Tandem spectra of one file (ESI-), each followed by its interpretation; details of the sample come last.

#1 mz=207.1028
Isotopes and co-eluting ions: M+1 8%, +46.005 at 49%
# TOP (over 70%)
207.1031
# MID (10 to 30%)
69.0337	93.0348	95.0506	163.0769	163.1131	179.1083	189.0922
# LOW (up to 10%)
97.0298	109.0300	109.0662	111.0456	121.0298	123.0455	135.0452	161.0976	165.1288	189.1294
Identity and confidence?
Ion formula C12H15O3-; adduct and structure open. (p = 1.00). Observed at 0.1 min. Energy setting: 28.
Peak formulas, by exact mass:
  69.0337 C4H5O-
  93.0348 C6H5O-
  95.0506 C6H7O-
  97.0298 C5H5O2-
  109.0300 C6H5O2- (loss of C6H10O)
  109.0662 C7H9O- (loss of C5H6O2)
  111.0456 C6H7O2- (loss of C6H8O)
  121.0298 C7H5O2- (loss of C5H10O)
  123.0455 C7H7O2- (loss of C5H8O)
  135.0452 C8H7O2- (loss of C4H8O)
  161.0976 C11H13O- (loss of CH2O2)
  163.0769 C10H11O2- (loss of C2H4O)
  163.1131 C11H15O- (loss of CO2)
  179.1083 C11H15O2- (loss of CO)
  189.0922 C12H13O2- (loss of H2O)
  207.1031 precursor

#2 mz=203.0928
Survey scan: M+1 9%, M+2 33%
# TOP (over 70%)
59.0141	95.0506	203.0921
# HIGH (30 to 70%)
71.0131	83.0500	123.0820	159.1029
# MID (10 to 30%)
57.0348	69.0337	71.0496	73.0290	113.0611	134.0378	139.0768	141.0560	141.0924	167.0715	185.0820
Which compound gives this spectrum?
Ion formula C9H15O5-; adduct and structure open. (p = 0.99). Observed at 0.2 min. Energy setting: 28.
Peak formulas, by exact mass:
  57.0348 C3H5O-
  59.0141 C2H3O2-
  69.0337 C4H5O-
  71.0131 C3H3O2-
  71.0496 C4H7O-
  73.0290 C3H5O2-
  83.0500 C5H7O-
  95.0506 C6H7O-
  113.0611 C6H9O2- (loss of C3H6O3)
  123.0820 C8H11O- (loss of CH4O4)
  134.0378 C8H6O2-•
  139.0768 C8H11O2- (loss of CH2O2 + H2O)
  141.0560 C7H9O3- (loss of C2H6O2)
  141.0924 C8H13O2- (loss of CH2O3)
  159.1029 C8H15O3- (loss of CO2)
  167.0715 C9H11O3- (loss of 2 H2O)
  185.0820 C9H13O4- (loss of H2O)
  203.0921 precursor

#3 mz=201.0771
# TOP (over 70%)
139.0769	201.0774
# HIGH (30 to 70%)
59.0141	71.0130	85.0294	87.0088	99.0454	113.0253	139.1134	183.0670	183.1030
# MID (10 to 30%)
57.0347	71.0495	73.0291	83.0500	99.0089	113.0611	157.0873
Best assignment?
Ion formula C9H13O5-; adduct and structure open. (p = 0.99). Observed at 0.3 min. Energy setting: 28.
Peak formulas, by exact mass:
  57.0347 C3H5O-
  59.0141 C2H3O2-
  71.0130 C3H3O2-
  71.0495 C4H7O-
  73.0291 C3H5O2-
  83.0500 C5H7O-
  85.0294 C4H5O2-
  87.0088 C3H3O3-
  99.0089 C4H3O3-
  99.0454 C5H7O2-
  113.0253 C5H5O3- (loss of C4H8O2)
  113.0611 C6H9O2- (loss of C3H4O3)
  139.0769 C8H11O2- (loss of CH2O3)
  157.0873 C8H13O3- (loss of CO2)
  183.0670 C9H11O4- (loss of H2O)
  201.0774 precursor

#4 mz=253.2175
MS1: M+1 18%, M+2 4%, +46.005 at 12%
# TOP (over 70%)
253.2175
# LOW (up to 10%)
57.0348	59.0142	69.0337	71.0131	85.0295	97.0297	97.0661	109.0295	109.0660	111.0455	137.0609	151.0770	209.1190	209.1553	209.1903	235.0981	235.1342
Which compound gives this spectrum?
Likely formula C16H30O2 ([M-H]-, ion C16H29O2-). (p = 0.92). Observed at 0.3 min. Energy setting: 28.
Peak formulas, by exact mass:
  57.0348 C3H5O-
  59.0142 C2H3O2-
  71.0131 C3H3O2-
  85.0295 C4H5O2-
  97.0297 C5H5O2-
  97.0661 C6H9O-
  109.0660 C7H9O-
  111.0455 C6H7O2-
  209.1553 C13H21O2- (loss of C3H8)
  253.2175 precursor

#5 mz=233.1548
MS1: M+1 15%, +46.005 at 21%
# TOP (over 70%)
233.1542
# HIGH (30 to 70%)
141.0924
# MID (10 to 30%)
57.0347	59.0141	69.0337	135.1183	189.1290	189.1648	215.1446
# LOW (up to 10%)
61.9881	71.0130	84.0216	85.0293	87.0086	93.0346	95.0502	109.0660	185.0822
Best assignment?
Ion formula C15H21O2-; adduct and structure open. (p = 0.99). Observed at 0.3 min. Energy setting: 28.
Peak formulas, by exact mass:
  57.0347 C3H5O-
  59.0141 C2H3O2-
  69.0337 C4H5O-
  85.0293 C4H5O2-
  93.0346 C6H5O-
  95.0502 C6H7O-
  109.0660 C7H9O-
  135.1183 C10H15- (loss of C5H6O2)
  141.0924 C8H13O2- (loss of C7H8)
  189.1290 C13H17O- (loss of C2H4O)
  189.1648 C14H21- (loss of CO2)
  215.1446 C15H19O- (loss of H2O)
  233.1542 precursor

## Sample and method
Source: Mus musculus
Acquired on: Thermo Q Exactive HF hybrid Orbitrap
Material: liver
Medium: standard chow diet
Dataset: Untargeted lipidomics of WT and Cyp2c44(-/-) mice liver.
